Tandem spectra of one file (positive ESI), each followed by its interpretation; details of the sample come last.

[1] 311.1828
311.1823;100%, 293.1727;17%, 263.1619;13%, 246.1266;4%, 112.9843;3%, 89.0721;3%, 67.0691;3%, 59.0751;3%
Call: Composition C15H28NaO5+; not identified further. Estimated probability 0.91. Retention 2.6 min.
Assigned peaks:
311.1823: precursor
293.1727: C15H26NaO4+ (H2O lost)
263.1619: C14H24NaO3+ (CH4O2 lost)
112.9843: C2H2NaO4+

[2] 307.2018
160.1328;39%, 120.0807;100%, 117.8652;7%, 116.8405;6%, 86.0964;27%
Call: Ion C17H27N2O3+, likely [M+H]+ of C17H26N2O3; structure open. Likely class: Carboxylic acids and derivatives. Estimated probability 0.98. Retention 3.8 min.
Assigned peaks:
160.1328: C8H18NO2+
120.0807: C8H10N+
86.0964: C5H12N+

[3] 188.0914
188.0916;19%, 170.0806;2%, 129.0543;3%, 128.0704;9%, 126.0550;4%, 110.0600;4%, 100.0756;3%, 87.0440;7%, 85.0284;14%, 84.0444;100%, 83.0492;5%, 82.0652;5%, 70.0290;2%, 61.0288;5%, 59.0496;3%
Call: Composition C8H14NO4+; not identified further. Likely class: Organooxygen compounds. Estimated probability 1.00. Retention 3.8 min.
Assigned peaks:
188.0916: precursor
128.0704: C6H10NO2+ (C2H4O2 lost)
126.0550: C6H8NO2+ (C2H6O2 lost)
110.0600: C6H8NO+ (C2H6O3 lost)
87.0440: C4H7O2+
85.0284: C4H5O2+
84.0444: C4H6NO+
83.0492: C5H7O+
82.0652: C5H8N+
61.0288: C2H5O2+

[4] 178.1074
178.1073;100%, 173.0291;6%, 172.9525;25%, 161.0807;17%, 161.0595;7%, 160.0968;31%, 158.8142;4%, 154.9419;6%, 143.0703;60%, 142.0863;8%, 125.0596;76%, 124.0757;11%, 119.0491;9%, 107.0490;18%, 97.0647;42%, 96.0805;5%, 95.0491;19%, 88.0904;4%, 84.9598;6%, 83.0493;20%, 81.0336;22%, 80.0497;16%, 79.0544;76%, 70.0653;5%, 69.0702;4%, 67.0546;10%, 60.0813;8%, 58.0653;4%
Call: Ion C7H16NO4+, likely [M+H]+ of C7H15NO4; structure open. Estimated probability 0.76. Retention 0.3 min.
Structure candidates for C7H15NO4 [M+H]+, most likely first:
Validamine, NC1CC(CO)C(O)C(O)C1O 16%
none of these 84%
Assigned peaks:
178.1073: precursor
161.0807: C7H13O4+ (NH3 lost)
160.0968: C7H14NO3+ (H2O lost)
143.0703: C7H11O3+ (H2O + NH3 lost)
142.0863: C7H12NO2+ (2 H2O lost)
125.0596: C7H9O2+ (2 H2O + NH3 lost)
124.0757: C7H10NO+ (3 H2O lost)
107.0490: C7H7O+ (H9NO3 lost)
97.0647: C6H9O+ (CH7NO3 lost)
96.0805: C6H10N+ (CH6O4 lost)
95.0491: C6H7O+ (CH9NO3 lost)
83.0493: C5H7O+ (C2H9NO3 lost)
81.0336: C5H5O+ (C2H11NO3 lost)
80.0497: C5H6N+ (C2H10O4 lost)
79.0544: C6H7+ (CH9NO4 lost)
70.0653: C4H8N+
69.0702: C5H9+
67.0546: C5H7+
60.0813: C3H10N+
58.0653: C3H8N+

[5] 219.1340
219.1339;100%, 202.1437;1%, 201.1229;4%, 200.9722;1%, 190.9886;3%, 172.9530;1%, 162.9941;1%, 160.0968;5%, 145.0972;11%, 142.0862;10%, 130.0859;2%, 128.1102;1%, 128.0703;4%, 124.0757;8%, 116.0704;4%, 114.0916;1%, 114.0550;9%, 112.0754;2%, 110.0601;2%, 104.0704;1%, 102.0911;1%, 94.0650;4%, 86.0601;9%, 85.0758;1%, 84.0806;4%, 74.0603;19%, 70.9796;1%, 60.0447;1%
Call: Composition C9H19N2O4+; not identified further. Estimated probability 1.00. Retention 0.3 min.
Assigned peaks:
219.1339: precursor
201.1229: C9H17N2O3+ (H2O lost)
160.0968: C7H14NO3+ (C2H5NO lost)
145.0972: C6H13N2O2+ (C3H6O2 lost)
142.0862: C7H12NO2+ (C2H7NO2 lost)
130.0859: C6H12NO2+ (C3H7NO2 lost)
128.0703: C6H10NO2+ (C3H9NO2 lost)
124.0757: C7H10NO+ (C2H9NO3 lost)
116.0704: C5H10NO2+
114.0916: C6H12NO+
114.0550: C5H8NO2+
112.0754: C6H10NO+
110.0601: C6H8NO+
104.0704: C4H10NO2+
102.0911: C5H12NO+
94.0650: C6H8N+
86.0601: C4H8NO+
85.0758: C4H9N2+
84.0806: C5H10N+
74.0603: C3H8NO+
60.0447: C2H6NO+

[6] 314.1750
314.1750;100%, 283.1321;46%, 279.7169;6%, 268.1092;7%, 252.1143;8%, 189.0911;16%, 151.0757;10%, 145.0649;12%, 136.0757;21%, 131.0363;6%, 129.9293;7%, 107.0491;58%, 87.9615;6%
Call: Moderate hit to Armepavine, COc1cc2c(cc1OC)C(Cc1ccc(O)cc1)N(C)CC2; C19H23NO3 as [M+H]+. The formula is firmer than the structure. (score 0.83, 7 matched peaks). Retention 2.8 min.
Assigned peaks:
314.1750: precursor
283.1321: C18H19O3+ (CH5N lost)
268.1092: C17H16O3+•
252.1143: C17H16O2+•
189.0911: C12H13O2+
151.0757: C9H11O2+
145.0649: C10H9O+
107.0491: C7H7O+

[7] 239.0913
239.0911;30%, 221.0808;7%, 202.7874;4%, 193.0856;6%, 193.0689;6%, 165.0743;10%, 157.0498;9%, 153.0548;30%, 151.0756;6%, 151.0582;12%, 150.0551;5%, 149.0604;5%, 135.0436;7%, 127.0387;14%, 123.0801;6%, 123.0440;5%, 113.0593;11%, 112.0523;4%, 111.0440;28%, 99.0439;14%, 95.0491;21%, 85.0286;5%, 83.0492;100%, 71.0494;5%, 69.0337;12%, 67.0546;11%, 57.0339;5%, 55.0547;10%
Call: Composition C12H15O5+; not identified further. Estimated probability 0.96. Retention 3.8 min.
Assigned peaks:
239.0911: precursor
221.0808: C12H13O4+ (H2O lost)
193.0856: C11H13O3+ (CH2O2 lost)
157.0498: C7H9O4+ (C5H6O lost)
153.0548: C8H9O3+ (C4H6O2 lost)
151.0756: C9H11O2+ (C3H4O3 lost)
149.0604: C9H9O2+ (C3H6O3 lost)
135.0436: C8H7O2+
127.0387: C6H7O3+
123.0801: C8H11O+
123.0440: C7H7O2+
113.0593: C6H9O2+
111.0440: C6H7O2+
99.0439: C5H7O2+
95.0491: C6H7O+
85.0286: C4H5O2+
83.0492: C5H7O+
71.0494: C4H7O+
69.0337: C4H5O+
67.0546: C5H7+
57.0339: C3H5O+
55.0547: C4H7+

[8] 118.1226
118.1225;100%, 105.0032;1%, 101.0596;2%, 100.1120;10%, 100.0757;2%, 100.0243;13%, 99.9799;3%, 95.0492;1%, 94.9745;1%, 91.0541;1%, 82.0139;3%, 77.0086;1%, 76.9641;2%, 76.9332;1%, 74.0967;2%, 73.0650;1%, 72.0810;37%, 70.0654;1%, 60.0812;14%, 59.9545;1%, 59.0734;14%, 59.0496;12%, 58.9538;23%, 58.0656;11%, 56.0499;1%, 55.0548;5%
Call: Composition C6H16NO+; not identified further. Estimated probability 1.00. Retention 0.3 min.
Structure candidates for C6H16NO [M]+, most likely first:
2-methylcholine, CC(O)C[N+](C)(C)C 22%
3-hydroxypropyl(trimethyl)azanium, C[N+](C)(C)CCCO 17%
none of these 61%
Assigned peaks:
118.1225: precursor
100.1120: C6H14N+ (H2O lost)
74.0967: C4H12N+ (C2H4O lost)
72.0810: C4H10N+ (C2H6O lost)
60.0812: C3H10N+ (C3H6O lost)
59.0496: C3H7O+ (C3H9N lost)
58.0656: C3H8N+ (C3H8O lost)
55.0548: C4H7+ (C2H9NO lost)

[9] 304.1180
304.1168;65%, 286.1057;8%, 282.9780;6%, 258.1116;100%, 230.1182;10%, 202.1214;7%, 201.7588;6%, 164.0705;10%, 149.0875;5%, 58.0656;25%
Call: Composition C16H18NO5+; not identified further. Estimated probability 1.00. Retention 3.4 min.
Assigned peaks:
304.1168: precursor
258.1116: C15H16NO3+ (CH2O2 lost)
230.1182: C14H16NO2+ (C2H2O3 lost)
164.0705: C9H10NO2+
58.0656: C3H8N+

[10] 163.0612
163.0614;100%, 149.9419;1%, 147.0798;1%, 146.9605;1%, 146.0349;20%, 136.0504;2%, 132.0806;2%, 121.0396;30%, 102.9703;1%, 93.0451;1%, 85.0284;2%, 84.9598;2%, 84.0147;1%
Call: Ion C7H7N4O+, likely [M+H]+ of C7H6N4O; structure open. Estimated probability 0.97. Retention 0.4 min.
Structure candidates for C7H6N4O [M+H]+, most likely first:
2-amino-4aH-pyrido[2,3-d]pyrimidin-4-one, NC1=NC(=O)C2C=CC=NC2=N1 15%
2-amino-5-methylpyrrolo[2,3-d]pyrimidin-4-one, CC1=C2C(=O)N=C(N)N=C2N=C1 8%
2-amino-4aH-pyrido[3,4-d]pyrimidin-4-one, NC1=NC(=O)C2C=CN=CC2=N1 6%
2-amino-3H-pyrido[4,3-d]pyrimidin-4-one, Nc1nc2ccncc2c(=O)[nH]1 4%
none of these 67%
Assigned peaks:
163.0614: precursor
146.0349: C7H4N3O+ (NH3 lost)
136.0504: C6H6N3O+ (HCN lost)
121.0396: C6H5N2O+ (CH2N2 lost)

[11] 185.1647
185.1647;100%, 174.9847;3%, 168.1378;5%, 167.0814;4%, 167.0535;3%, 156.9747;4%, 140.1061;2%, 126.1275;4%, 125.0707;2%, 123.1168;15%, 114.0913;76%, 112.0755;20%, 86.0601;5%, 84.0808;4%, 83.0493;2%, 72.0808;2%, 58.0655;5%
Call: Composition C10H21N2O+; not identified further. Estimated probability 1.00. Retention 0.4 min.
Assigned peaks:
185.1647: precursor
168.1378: C10H18NO+ (NH3 lost)
126.1275: C8H16N+ (C2H5NO lost)
123.1168: C9H15+ (CH6N2O lost)
114.0913: C6H12NO+ (C4H9N lost)
112.0755: C6H10NO+ (C4H11N lost)
86.0601: C4H8NO+ (C6H13N lost)
84.0808: C5H10N+
58.0655: C3H8N+

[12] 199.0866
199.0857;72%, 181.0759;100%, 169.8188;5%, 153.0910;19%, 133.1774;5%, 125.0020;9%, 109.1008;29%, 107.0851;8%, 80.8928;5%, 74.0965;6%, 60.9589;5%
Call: Ion C12H11N2O+, likely [M+H]+ of C12H10N2O; structure open. Estimated probability 0.97. Retention 2.4 min.
Structure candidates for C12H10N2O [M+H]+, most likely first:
4-Nitrosodiphenylamine, O=Nc1ccc(Nc2ccccc2)cc1 30%
OCc1nccc2c1[nH]c1ccccc12 4%
none of these 66%
Assigned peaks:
199.0857: precursor
181.0759: C12H9N2+ (H2O lost)

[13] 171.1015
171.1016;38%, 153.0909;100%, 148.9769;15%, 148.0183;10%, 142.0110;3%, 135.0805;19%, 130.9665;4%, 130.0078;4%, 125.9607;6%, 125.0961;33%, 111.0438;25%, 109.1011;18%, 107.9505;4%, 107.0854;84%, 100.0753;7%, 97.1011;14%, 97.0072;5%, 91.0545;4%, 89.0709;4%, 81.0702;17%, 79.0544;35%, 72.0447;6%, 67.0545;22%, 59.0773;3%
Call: Level 3: related to the [M+H]+ ion of Terrein, CC=CC1=CC(=O)C(O)C1O, with +CH4 (+16.0313 Da). So [M+H]+ of C9H14O3. The link is tentative. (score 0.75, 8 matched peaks). Retention 0.8 min.
Assigned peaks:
171.1016: precursor
153.0909: C9H13O2+ (H2O lost)
135.0805: C9H11O+ (2 H2O lost)
125.0961: C8H13O+ (CH2O2 lost)
111.0438: C6H7O2+ (C3H8O lost)
109.1011: C8H13+ (CH2O3 lost)
107.0854: C8H11+ (CH2O2 + H2O lost)
97.1011: C7H13+ (C2H2O3 lost)
91.0545: C7H7+ (C2H8O3 lost)
81.0702: C6H9+ (C3H6O3 lost)
79.0544: C6H7+ (C3H8O3 lost)

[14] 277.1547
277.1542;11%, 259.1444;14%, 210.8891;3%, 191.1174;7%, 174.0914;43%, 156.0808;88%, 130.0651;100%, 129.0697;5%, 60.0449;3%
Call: Ion formula probably C15H21N2O3+. Estimated probability 0.88. Retention 2.9 min.
Assigned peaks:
277.1542: precursor
259.1444: C15H19N2O2+ (H2O lost)
191.1174: C11H15N2O+ (C4H6O2 lost)
174.0914: C11H12NO+
156.0808: C11H10N+
130.0651: C9H8N+
129.0697: C10H9+

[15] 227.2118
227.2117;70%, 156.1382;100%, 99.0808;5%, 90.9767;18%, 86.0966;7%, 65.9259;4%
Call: Composition C13H27N2O+; not identified further. Estimated probability 0.99. Retention 2.4 min.
Assigned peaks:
227.2117: precursor
156.1382: C9H18NO+ (C4H9N lost)
99.0808: C6H11O+
86.0966: C5H12N+

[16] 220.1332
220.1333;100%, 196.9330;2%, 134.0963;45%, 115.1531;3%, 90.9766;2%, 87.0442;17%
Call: Composition C13H18NO2+; not identified further. Estimated probability 0.99. Retention 1.1 min.
Assigned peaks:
220.1333: precursor
134.0963: C9H12N+ (C4H6O2 lost)
87.0442: C4H7O2+

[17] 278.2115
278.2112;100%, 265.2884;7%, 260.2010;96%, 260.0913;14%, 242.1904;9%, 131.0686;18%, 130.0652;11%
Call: Composition C17H28NO2+; not identified further. Estimated probability 0.97. Retention 2.9 min.
Structure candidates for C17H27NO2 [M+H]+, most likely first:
CC1CC(=O)C23CCCN(C)CCC=C2C(O)CC3C1 7%
CC1=CC(O)C23CCCN(C)CCC=C2C(O)CC3C1 (in silico) 3%
none of these 90%
Assigned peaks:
278.2112: precursor
260.2010: C17H26NO+ (H2O lost)
242.1904: C17H24N+ (2 H2O lost)
130.0652: C9H8N+

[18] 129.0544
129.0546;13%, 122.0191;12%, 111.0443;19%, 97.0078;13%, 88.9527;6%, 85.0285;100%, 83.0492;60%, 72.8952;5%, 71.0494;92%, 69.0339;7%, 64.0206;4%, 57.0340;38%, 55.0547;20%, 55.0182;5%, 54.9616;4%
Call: Composition C6H9O3+; not identified further. Estimated probability 1.00. Retention 3.8 min.
Assigned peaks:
129.0546: precursor
111.0443: C6H7O2+ (H2O lost)
85.0285: C4H5O2+ (C2H4O lost)
83.0492: C5H7O+ (CH2O2 lost)
71.0494: C4H7O+ (C2H2O2 lost)
69.0339: C4H5O+ (C2H4O2 lost)
57.0340: C3H5O+ (C3H4O2 lost)
55.0547: C4H7+ (C2H2O3 lost)
55.0182: C3H3O+ (C3H6O2 lost)

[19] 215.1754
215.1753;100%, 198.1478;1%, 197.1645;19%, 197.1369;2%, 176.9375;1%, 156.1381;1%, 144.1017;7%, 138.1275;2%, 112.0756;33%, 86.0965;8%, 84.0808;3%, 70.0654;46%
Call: Ion C11H23N2O2+, likely [M+H]+ of C11H22N2O2; structure open. Estimated probability 0.96. Retention 0.3 min.
Structure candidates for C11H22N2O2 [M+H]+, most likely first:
4-[(2-hydroxy-2-methylbutyl)amino]azepan-2-one, CCC(C)(O)CNC1CCCNC(=O)C1 10%
4-(2-hydroxypentylamino)azepan-2-one, CCCC(O)CNC1CCCNC(=O)C1 4%
none of these 86%
Assigned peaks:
215.1753: precursor
197.1645: C11H21N2O+ (H2O lost)
144.1017: C7H14NO2+ (C4H9N lost)
138.1275: C9H16N+ (C2H7NO2 lost)
112.0756: C6H10NO+
86.0965: C5H12N+
84.0808: C5H10N+
70.0654: C4H8N+

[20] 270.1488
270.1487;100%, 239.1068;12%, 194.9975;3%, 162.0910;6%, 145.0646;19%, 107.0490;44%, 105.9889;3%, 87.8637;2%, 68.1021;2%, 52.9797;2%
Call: Ion C17H20NO2+, likely [M+H]+ of C17H19NO2; structure open. Estimated probability 0.99. Retention 2.2 min.
Assigned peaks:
270.1487: precursor
239.1068: C16H15O2+ (CH5N lost)
162.0910: C10H12NO+
145.0646: C10H9O+
107.0490: C7H7O+

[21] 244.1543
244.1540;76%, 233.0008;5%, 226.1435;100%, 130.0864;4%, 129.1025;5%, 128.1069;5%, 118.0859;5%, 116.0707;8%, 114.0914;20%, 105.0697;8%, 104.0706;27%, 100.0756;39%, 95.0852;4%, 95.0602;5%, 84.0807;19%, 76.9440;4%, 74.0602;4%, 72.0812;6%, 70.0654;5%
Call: Composition C12H22NO4+; not identified further. Estimated probability 0.98. Retention 0.4 min.
Assigned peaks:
244.1540: precursor
226.1435: C12H20NO3+ (H2O lost)
130.0864: C6H12NO2+
128.1069: C7H14NO+
118.0859: C5H12NO2+
116.0707: C5H10NO2+
114.0914: C6H12NO+
105.0697: C8H9+
104.0706: C4H10NO2+
100.0756: C5H10NO+
84.0807: C5H10N+
72.0812: C4H10N+
70.0654: C4H8N+

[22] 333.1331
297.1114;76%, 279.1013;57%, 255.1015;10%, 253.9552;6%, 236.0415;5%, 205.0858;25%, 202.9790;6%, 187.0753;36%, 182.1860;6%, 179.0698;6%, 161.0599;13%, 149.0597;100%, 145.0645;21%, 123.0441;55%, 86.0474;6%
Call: Composition C18H21O6+; not identified further. Estimated probability 1.00. Retention 2.7 min.
Assigned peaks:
297.1114: C18H17O4+ (2 H2O lost)
279.1013: C18H15O3+ (3 H2O lost)
255.1015: C16H15O3+ (C2H6O3 lost)
205.0858: C12H13O3+
187.0753: C12H11O2+
179.0698: C10H11O3+
161.0599: C10H9O2+
149.0597: C9H9O2+
145.0645: C10H9O+
123.0441: C7H7O2+

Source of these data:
Source given for the study: environmental samples
Instrument: Q Exactive
Sample: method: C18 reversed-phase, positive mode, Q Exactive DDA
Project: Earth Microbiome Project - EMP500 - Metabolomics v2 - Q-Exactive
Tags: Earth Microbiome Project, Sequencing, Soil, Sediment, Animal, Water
